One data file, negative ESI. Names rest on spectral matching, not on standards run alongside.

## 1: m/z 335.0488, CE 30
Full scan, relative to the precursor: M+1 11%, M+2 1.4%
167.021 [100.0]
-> Ion formula C10H7N8O6-; adduct and structure open. This ion alone may not settle the call. (p = 0.98). RT = 0.9 min.
Assigned peaks: 167.021: C5H3N4O3-

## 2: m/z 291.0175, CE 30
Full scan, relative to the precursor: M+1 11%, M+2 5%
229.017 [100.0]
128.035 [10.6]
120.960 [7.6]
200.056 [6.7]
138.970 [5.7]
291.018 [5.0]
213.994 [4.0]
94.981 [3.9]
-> Likely formula C10H12O8S ([M-H]-, ion C10H11O8S-). (p = 0.92). RT = 1.0 min.
Assigned peaks: 120.960: C2HO4S- | 138.970: C2H3O5S- | 229.017: C9H9O5S- loss of CH2O3 | 291.018: C10H11O8S- (precursor)
Possible structures for C10H12O8S [M-H]- (probability): COc1cc(C(O)C(C(=O)O)S(=O)(=O)O)ccc1O (in silico), p=0.20 | other, p=0.80

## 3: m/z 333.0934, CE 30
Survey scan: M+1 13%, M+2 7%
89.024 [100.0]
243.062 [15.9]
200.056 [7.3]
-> Ion formula probably C12H17N2O9-. (p = 0.60). RT = 1.0 min.
Assigned peaks: 89.024: C3H5O3- | 200.056: C8H10NO5- | 243.062: C9H11N2O6- loss of C3H6O3

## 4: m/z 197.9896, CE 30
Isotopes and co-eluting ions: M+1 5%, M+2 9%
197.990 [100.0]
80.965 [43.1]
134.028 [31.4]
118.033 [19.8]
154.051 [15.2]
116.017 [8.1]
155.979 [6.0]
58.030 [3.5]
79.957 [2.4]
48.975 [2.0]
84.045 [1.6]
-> Likely formula C4H9NO4S2 ([M-H]-, ion C4H8NO4S2-). (p = 1.00). RT = 1.0 min.
Assigned peaks: 48.975: HOS- | 58.030: C2H4NO- | 80.965: HO3S- | 116.017: C4H6NOS- loss of H2O3S | 118.033: C4H8NOS- loss of SO3 | 134.028: C4H8NO2S- loss of O2S | 155.979: C2H6NO3S2- loss of C2H2O | 197.990: C4H8NO4S2- (precursor)
Possible structures for C4H9NO4S2 [M-H]- (probability): 1-oxo-1-(2-sulfosulfanylethylamino)ethane, CC(=O)NCCSS(=O)(=O)O (in silico), p=0.20 | other, p=0.80

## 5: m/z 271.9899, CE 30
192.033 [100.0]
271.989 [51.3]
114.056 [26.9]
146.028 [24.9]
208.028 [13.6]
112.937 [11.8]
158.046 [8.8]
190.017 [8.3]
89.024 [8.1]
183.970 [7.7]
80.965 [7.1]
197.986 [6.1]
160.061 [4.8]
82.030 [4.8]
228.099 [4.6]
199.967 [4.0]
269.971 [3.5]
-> Likely formula C6H11NO7S2 ([M-H]-, ion C6H10NO7S2-). (p = 0.97). RT = 1.0 min.
Assigned peaks: 80.965: HO3S- | 82.030: C4H4NO- | 89.024: C3H5O3- | 112.937: HO3S2- | 114.056: C5H8NO2- | 146.028: C5H8NO2S- | 158.046: C6H8NO4- | 160.061: C6H10NO4- | 190.017: C6H8NO4S- loss of H2O3S | 192.033: C6H10NO4S- loss of SO3 | 208.028: C6H10NO5S- loss of O2S | 271.989: C6H10NO7S2- (precursor)
Possible structures for C6H11NO7S2 [M-H]- (probability): CC(O)C(=O)NC(CSS(=O)(=O)O)C(=O)O (in silico), p=0.16 | CC(NC(CSS(=O)(=O)O)C(=O)O)C(=O)O (in silico), p=0.04 | other, p=0.80

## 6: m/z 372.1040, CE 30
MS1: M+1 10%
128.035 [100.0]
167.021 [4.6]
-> Ion C14H18N3O9-; neutral C14H19N3O9, RDBE 7; structure open. RT = 1.0 min.
Assigned peaks: 128.035: C5H6NO3-

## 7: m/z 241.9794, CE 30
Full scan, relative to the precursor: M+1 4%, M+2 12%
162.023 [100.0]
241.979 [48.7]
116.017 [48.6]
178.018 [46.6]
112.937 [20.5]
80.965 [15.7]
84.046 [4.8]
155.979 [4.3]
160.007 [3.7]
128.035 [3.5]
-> Likely formula C5H9NO6S2 ([M-H]-, ion C5H8NO6S2-). (p = 1.00). RT = 1.0 min.
Assigned peaks: 80.965: HO3S- | 84.046: C4H6NO- | 112.937: HO3S2- | 116.017: C4H6NOS- | 155.979: C2H6NO3S2- loss of C3H2O3 | 162.023: C5H8NO3S- loss of SO3 | 178.018: C5H8NO4S- loss of O2S | 241.979: C5H8NO6S2- (precursor)
Possible structures for C5H9NO6S2 [M-H]- (probability): CC(=O)NC(CSS(=O)(=O)O)C(=O)O (in silico), p=0.22 | other, p=0.78

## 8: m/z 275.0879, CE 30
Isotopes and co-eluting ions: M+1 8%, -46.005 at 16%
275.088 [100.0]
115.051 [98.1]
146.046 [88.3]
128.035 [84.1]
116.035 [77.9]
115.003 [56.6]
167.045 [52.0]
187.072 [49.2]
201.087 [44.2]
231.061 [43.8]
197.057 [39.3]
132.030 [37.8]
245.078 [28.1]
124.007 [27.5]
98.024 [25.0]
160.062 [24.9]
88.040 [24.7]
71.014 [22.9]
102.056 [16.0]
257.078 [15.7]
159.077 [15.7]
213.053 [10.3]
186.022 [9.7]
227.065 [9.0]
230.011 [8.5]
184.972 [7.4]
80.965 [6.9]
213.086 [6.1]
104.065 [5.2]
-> Ion formula C10H15N2O7-; adduct and structure open. (p = 1.00). RT = 1.0 min.
Assigned peaks: 71.014: C3H3O2- | 88.040: C3H6NO2- | 98.024: C4H4NO2- | 102.056: C4H8NO2- | 115.003: C4H3O4- | 115.051: C4H7N2O2- | 116.035: C4H6NO3- | 128.035: C5H6NO3- | 132.030: C4H6NO4- | 146.046: C5H8NO4- | 159.077: C6H11N2O3- | 160.062: C6H10NO4- | 167.045: C7H7N2O3- | 187.072: C7H11N2O4- loss of C3H4O3 | 197.057: C8H9N2O4- loss of C2H6O3 | 201.087: C8H13N2O4- loss of C2H2O3 | 231.061: C8H11N2O6- loss of C2H4O | 245.078: C9H13N2O6- loss of CH2O | 257.078: C10H13N2O6- loss of H2O | 275.088: C10H15N2O7- (precursor)

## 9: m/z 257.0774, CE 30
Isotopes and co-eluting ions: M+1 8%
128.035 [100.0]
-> Ion formula C10H13N2O6-; adduct and structure open. (p = 0.98). RT = 1.0 min.
Assigned peaks: 128.035: C5H6NO3-

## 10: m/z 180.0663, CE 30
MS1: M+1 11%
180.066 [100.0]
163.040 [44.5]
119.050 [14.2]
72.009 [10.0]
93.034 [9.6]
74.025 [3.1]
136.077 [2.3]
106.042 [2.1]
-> C9H11NO3, seen as [M-H]-. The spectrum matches Tyrosine, NC(Cc1ccc(O)cc1)C(=O)O (MSI level 2). RT = 1.0 min.
Assigned peaks: 72.009: C2H2NO2- | 74.025: C2H4NO2- glycinate | 93.034: C6H5O- loss of C3H5NO2 | 119.050: C8H7O- loss of CH3NO2 | 136.077: C8H10NO- loss of CO2 | 163.040: C9H7O3- loss of NH3 | 180.066: C9H10NO3- (precursor)

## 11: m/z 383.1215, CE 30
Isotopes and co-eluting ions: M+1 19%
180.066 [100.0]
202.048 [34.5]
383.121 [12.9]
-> Ion formula C18H20N2NaO6-; adduct and structure open. This ion alone may not settle the call. (p = 0.97). RT = 1.0 min.
Assigned peaks: 180.066: C9H10NO3- | 202.048: C9H9NNaO3- | 383.121: C18H20N2NaO6- (precursor)

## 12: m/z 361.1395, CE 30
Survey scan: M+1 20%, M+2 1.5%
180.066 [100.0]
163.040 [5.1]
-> Ion formula C18H21N2O6-; adduct and structure open. (p = 0.99). RT = 1.0 min.
Assigned peaks: 163.040: C9H7O3- | 180.066: C9H10NO3-

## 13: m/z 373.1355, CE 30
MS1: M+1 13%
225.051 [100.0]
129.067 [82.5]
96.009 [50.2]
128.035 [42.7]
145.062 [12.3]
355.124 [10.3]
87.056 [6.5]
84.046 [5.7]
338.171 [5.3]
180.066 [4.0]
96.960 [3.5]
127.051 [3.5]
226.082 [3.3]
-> Likely formula C14H22N4O8 ([M-H]-, ion C14H21N4O8-). (p = 0.99). RT = 1.0 min.
Assigned peaks: 84.046: C4H6NO- | 87.056: C3H7N2O- | 96.009: C4H2NO2- | 128.035: C5H6NO3- | 129.067: C5H9N2O2- | 145.062: C5H9N2O3- | 225.051: C9H9N2O5-
Possible structures for C14H22N4O8 [M-H]- (probability): CC(=O)NC(C)C(=O)NC(CC(=O)O)C(=O)NC(CCC(N)=O)C(=O)O (in silico), p=0.16 | NC(=O)CCC(NC(=O)C(CC(=O)O)NC(=O)C1CC(O)CN1)C(=O)O (in silico), p=0.04 | other, p=0.80

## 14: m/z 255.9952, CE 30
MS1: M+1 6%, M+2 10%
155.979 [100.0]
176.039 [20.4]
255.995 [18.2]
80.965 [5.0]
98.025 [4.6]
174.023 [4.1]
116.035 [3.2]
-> Likely formula C6H11NO6S2 ([M-H]-, ion C6H10NO6S2-). (p = 1.00). RT = 1.0 min.
Assigned peaks: 80.965: HO3S- | 98.025: C4H4NO2- | 155.979: C2H6NO3S2- | 174.023: C6H8NO3S- loss of H2O3S | 176.039: C6H10NO3S- loss of SO3 | 255.995: C6H10NO6S2- (precursor)
Possible structures for C6H11NO6S2 [M-H]- (probability): O=C(O)CCC(=O)NCCSS(=O)(=O)O (in silico), p=0.23 | other, p=0.77

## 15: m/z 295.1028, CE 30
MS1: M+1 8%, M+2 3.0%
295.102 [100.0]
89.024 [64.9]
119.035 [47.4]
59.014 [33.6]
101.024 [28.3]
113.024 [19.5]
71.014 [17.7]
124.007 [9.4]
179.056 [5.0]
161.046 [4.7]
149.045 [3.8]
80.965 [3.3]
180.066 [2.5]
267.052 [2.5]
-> Likely formula C11H20O9 ([M-H]-, ion C11H19O9-). (p = 0.96). RT = 1.0 min.
Assigned peaks: 59.014: C2H3O2- | 71.014: C3H3O2- | 89.024: C3H5O3- | 101.024: C4H5O3- | 113.024: C5H5O3- | 119.035: C4H7O4- | 149.045: C5H9O5- | 161.046: C6H9O5- | 179.056: C6H11O6- | 295.102: C11H19O9- (precursor)

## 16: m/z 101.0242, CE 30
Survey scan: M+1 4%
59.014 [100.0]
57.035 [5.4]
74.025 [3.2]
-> Ion formula C4H5O3-; adduct and structure open. Possibly formed in the source. (p = 1.00). RT = 1.0 min.
Assigned peaks: 57.035: C3H5O- loss of CO2 | 59.014: C2H3O2- loss of C2H2O

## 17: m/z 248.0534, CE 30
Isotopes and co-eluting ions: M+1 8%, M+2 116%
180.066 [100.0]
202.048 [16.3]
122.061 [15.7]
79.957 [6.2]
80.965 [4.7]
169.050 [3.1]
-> Ion formula C10H11NNaO5-; adduct and structure open. Class: Carboxylic acids and derivatives. This ion alone may not settle the call. (p = 0.92). RT = 1.0 min.
Assigned peaks: 122.061: C7H8NO- | 180.066: C9H10NO3- loss of CHNaO2 | 202.048: C9H9NNaO3- loss of CH2O2

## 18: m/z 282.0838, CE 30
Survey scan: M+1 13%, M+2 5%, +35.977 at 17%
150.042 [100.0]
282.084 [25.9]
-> Likely formula C10H13N5O5 ([M-H]-, ion C10H12N5O5-). (p = 0.96). RT = 1.0 min.
Assigned peaks: 150.042: C5H4N5O- | 282.084: C10H12N5O5- (precursor)
Possible structures for C10H13N5O5 [M-H]- (probability): Guanosine, Nc1nc2c(ncn2C2OC(CO)C(O)C2O)c(=O)[nH]1, p=0.13 | Crotonoside, Nc1nc(O)nc2c1ncn2C1OC(CO)C(O)C1O, p=0.04 | other, p=0.83

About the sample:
Organism or sample type: Mus musculus
Acquired on: Thermo Orbitrap Exploris 120
Study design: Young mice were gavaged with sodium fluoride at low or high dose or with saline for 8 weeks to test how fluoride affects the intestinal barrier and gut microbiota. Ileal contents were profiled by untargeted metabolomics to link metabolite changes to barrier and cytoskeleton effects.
Material: ileal contents
Strain: C57BL/6J
Dose: 0 mg/kg
Time: 8 weeks
Treatment: saline control (gavage)
Extract: 80% methanol-water
Title: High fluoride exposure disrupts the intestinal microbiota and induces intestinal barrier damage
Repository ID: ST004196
